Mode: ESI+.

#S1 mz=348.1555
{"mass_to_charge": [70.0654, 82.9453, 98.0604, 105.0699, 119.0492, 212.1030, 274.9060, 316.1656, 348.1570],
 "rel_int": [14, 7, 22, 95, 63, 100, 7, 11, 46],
 "annotation": ["C4H8N+", "", "C5H8NO+", "C8H9+", "C8H7O+", "C9H14N3O3+", "", "", "C17H22N3O5+ (precursor)"]}
ID: Level 4: C17H21N3O5 | [M+H]+. Retention time: 209 s.

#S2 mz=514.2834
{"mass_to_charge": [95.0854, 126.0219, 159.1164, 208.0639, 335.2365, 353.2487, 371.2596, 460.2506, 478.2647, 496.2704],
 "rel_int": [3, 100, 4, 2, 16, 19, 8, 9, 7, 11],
 "annotation": ["C7H11+", "C2H8NO3S+", "C12H15+", "C7H14NO4S+", "C24H31O+", "C24H33O2+", "C24H35O3+", "", "", ""]}
ID: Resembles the [M+H-H2O]+ spectrum of taurohyocholic acid (CC(CCC(=O)NCCS(=O)(=O)O)C1CCC2C3C(O)C(O)C4CC(O)CCC4(C)C3CCC12C, m/z 498.2884); the precursor differs by +O. That gives C26H44NO7S+. The formula is firmer than the structure. Retention time: 234 s.

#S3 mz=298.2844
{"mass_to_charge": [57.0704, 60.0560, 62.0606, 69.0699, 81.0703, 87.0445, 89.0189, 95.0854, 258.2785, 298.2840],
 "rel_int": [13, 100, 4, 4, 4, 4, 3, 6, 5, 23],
 "annotation": ["C4H9+", "", "", "C5H9+", "", "", "", "C7H11+", "C16H36NO+", "C17H36N3O+ (precursor)"]}
ID: Ion C17H36N3O+, likely [M+H]+ of C17H35N3O; structure open. Retention time: 407 s.
Chance of each structure for C17H35N3O [M+H]+: N-(diaminomethylidene)hexadecanamide, CCCCCCCCCCCCCCCC(=O)N=C(N)N 0.14 | something else 0.86

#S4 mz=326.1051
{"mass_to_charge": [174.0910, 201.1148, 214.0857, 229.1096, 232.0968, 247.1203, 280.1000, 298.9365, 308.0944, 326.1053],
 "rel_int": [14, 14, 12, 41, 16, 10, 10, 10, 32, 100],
 "annotation": ["C11H12NO+", "C13H15NO+•", "C13H12NO2+", "C14H15NO2+•", "C13H14NO3+", "C14H17NO3+•", "C14H18NO3S+", "", "C15H18NO4S+", "C15H20NO5S+ (precursor)"]}
ID: Ion C15H20NO5S+, likely [M+H]+ of C15H19NO5S; structure open. Retention time: 273 s.

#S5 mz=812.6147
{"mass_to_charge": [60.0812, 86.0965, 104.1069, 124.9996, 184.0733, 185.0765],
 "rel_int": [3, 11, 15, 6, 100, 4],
 "annotation": ["", "C5H12N+", "C5H14NO+", "C2H6O4P+", "C5H15NO4P+", ""]}
ID: PC 38:3, C46H86NO8P, [M+H]+; phosphatidylcholine by its class-specific fragments. Sum composition; the individual chains are not resolved. Retention time: 375 s.

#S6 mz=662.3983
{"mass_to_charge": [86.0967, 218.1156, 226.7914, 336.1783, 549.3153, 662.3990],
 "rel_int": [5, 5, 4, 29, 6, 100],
 "annotation": ["C5H12N+", "C11H17NNaO2+", "", "C16H27NNaO5+", "", "C33H57N3NaO9+ (precursor)"]}
ID: Enniatin B, CC(C)C1OC(=O)C(C(C)C)N(C)C(=O)C(C(C)C)OC(=O)C(C(C)C)N(C)C(=O)C(C(C)C)OC(=O)C(C(C)C)N(C)C1=O or a close isomer (C33H57N3O9, [M+Na]+). Retention time: 431 s.
Chance of each structure for C33H57N3O9 [M+Na]+: Enniatin B, CC(C)C1OC(=O)C(C(C)C)N(C)C(=O)C(C(C)C)OC(=O)C(C(C)C)N(C)C(=O)C(C(C)C)OC(=O)C(C(C)C)N(C)C1=O 0.44 | CCC(C)C1OC(=O)C(C(C)C)N(C)C(=O)C(C(C)C)OC(=O)C(C(C)C)N(C)C(=O)C(C(C)C)OC(=O)C(C(C)C)NC1=O 0.07 | CC(C)C1NC(=O)C(C(C)C)OC(=O)C(C(C)C)N(C)C(=O)C(C(C)C)OC(=O)C(C)(C(C)C)N(C)C(=O)C(C(C)C)OC1=O 0.04 | CCC(C)C1C(=O)OC(C(C)C)C(=O)N(C)C(CC)C(=O)OC(C(C)C)C(=O)N(C)C(C(C)C)C(=O)OC(C(C)C)C(=O)N1C (in silico) 0.03 | something else 0.42

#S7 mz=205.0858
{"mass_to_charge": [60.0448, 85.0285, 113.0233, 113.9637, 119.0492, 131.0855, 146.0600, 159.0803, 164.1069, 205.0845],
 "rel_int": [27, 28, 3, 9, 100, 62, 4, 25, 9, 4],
 "annotation": ["", "C4H5O2+", "", "", "C8H7O+", "C10H11+", "", "C11H11O+", "", "C12H13O3+ (precursor)"]}
ID: Ion formula C12H13O3+; adduct and structure open. Retention time: 221 s.

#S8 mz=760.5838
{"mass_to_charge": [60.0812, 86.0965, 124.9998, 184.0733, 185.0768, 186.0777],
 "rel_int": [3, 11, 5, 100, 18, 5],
 "annotation": ["", "C5H12N+", "C2H6O4P+", "C5H15NO4P+", "", ""]}
ID: phosphatidylcholine; PC 34:1; C42H82NO8P; [M+H]+. Sum composition; the individual chains are not resolved. Retention time: 524 s.

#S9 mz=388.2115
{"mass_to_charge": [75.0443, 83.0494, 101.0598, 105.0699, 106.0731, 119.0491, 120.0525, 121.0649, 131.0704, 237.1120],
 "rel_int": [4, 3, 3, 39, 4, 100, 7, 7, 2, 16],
 "annotation": ["C3H7O2+", "", "", "C8H9+", "", "C8H7O+", "", "C8H9O+", "", "C13H17O4+"]}
ID: Best ion formula, uncertain: C22H30NO5+. Retention time: 349 s.

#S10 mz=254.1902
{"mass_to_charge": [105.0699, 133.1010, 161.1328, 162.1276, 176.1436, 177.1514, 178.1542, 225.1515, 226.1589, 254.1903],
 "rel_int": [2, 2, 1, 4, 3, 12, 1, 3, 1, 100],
 "annotation": ["C8H9+", "C10H13+", "C12H17+", "C11H16N+", "C12H18N+", "C12H19N+•", "", "C16H19N+•", "C16H20N+", "C18H24N+ (precursor)"]}
ID: Ion formula C18H24N+; adduct and structure open. Retention time: 460 s.

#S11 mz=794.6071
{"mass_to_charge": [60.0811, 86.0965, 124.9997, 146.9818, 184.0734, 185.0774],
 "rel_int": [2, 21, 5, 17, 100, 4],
 "annotation": ["", "C5H12N+", "C2H6O4P+", "", "C5H15NO4P+", ""]}
ID: Ion C46H85NO7P+, likely [M+H]+ of C46H84NO7P; structure open. Retention time: 417 s.

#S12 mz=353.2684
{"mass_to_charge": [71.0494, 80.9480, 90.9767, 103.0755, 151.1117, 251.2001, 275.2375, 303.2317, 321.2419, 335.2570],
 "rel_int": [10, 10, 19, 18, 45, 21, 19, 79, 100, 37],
 "annotation": ["C4H7O+", "", "", "C5H11O2+", "C10H15O+", "C16H27O2+", "C19H31O+", "C20H31O2+", "C20H33O3+", "C21H35O3+"]}
ID: Ion C21H37O4+, likely [M+H]+ of C21H36O4; structure open. Retention time: 406 s.

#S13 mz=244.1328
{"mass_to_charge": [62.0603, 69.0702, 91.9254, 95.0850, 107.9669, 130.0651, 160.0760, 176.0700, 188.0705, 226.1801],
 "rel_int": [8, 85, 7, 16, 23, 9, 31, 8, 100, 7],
 "annotation": ["C2H8NO+", "C5H9+", "", "C7H11+", "", "C9H8N+", "C10H10NO+", "C10H10NO2+", "C11H10NO2+", ""]}
ID: Ion formula C15H18NO2+; adduct and structure open. Class: Indoles and derivatives. Retention time: 309 s.
